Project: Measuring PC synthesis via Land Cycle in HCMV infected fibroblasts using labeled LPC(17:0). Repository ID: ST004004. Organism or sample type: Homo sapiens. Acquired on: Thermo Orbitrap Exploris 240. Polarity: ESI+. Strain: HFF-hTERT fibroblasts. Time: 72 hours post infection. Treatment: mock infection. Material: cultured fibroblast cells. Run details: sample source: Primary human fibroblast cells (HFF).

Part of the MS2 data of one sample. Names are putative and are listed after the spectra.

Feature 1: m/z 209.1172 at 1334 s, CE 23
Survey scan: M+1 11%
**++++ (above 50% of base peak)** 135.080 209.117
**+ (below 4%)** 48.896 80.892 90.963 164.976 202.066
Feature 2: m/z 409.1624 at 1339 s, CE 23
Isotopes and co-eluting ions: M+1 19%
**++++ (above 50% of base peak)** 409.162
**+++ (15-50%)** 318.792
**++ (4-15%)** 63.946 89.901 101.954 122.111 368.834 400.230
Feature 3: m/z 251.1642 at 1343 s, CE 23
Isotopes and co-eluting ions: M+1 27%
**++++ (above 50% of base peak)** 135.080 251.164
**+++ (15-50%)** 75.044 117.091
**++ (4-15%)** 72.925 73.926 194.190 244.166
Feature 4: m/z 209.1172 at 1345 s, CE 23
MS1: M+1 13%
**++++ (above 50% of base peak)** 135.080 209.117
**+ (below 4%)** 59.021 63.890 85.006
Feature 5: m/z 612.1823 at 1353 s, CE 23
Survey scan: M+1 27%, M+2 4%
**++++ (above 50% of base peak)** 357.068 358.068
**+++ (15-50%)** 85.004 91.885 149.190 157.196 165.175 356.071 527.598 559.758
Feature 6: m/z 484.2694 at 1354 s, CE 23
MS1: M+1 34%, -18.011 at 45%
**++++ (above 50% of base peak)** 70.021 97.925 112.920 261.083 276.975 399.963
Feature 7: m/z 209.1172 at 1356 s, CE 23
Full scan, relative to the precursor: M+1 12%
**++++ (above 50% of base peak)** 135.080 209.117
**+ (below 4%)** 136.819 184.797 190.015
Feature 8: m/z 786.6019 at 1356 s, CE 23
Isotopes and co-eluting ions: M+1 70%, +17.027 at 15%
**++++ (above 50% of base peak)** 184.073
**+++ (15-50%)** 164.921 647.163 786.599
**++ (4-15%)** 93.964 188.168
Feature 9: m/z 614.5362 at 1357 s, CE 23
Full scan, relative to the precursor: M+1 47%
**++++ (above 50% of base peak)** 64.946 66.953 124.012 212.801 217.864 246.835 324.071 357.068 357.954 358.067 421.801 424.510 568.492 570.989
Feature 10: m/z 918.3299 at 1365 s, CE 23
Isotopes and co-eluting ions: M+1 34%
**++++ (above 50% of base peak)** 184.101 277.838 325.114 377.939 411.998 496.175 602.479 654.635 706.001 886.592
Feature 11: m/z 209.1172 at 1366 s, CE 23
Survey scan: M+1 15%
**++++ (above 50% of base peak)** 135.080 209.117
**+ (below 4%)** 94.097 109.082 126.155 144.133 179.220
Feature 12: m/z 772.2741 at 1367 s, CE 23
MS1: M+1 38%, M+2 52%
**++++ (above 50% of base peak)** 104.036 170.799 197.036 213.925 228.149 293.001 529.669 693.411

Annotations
1 (209.1172): Ion formula C12H17O3+; adduct and structure open. Estimated probability 0.96.
Fragment ions: 209.117 precursor; 135.080 C9H11O+ (C3H6O2 lost)
2 (409.1624): Unknown.
3 (251.1642): Ion formula C15H23O3+; adduct and structure open. Estimated probability 1.00.
Fragment ions: 251.164 precursor; 135.080 C9H11O+; 117.091 C6H13O2+; 75.044 C3H7O2+
4 (209.1172): Ion formula C12H17O3+; adduct and structure open. Estimated probability 0.98.
Fragment ions: 209.117 precursor; 135.080 C9H11O+ (C3H6O2 lost)
5 (612.1823): Unassigned.
6 (484.2694): Unassigned.
7 (209.1172): Ion formula C12H17O3+; adduct and structure open. Estimated probability 0.98.
Fragment ions: 209.117 precursor; 135.080 C9H11O+ (C3H6O2 lost)
8 (786.6019): Fragments are those of a phosphatidylcholine. Mass fits PC 36:2, C44H84NO8P, as [M+H]+.
Fragment ions: 786.599 precursor; 184.073 C5H15NO4P+
9 (614.5362): Unknown.
10 (918.3299): Unassigned.
11 (209.1172): Ion formula C12H17O3+; adduct and structure open.
Fragment ions: 209.117 precursor; 135.080 C9H11O+ (C3H6O2 lost)
12 (772.2741): No annotation.
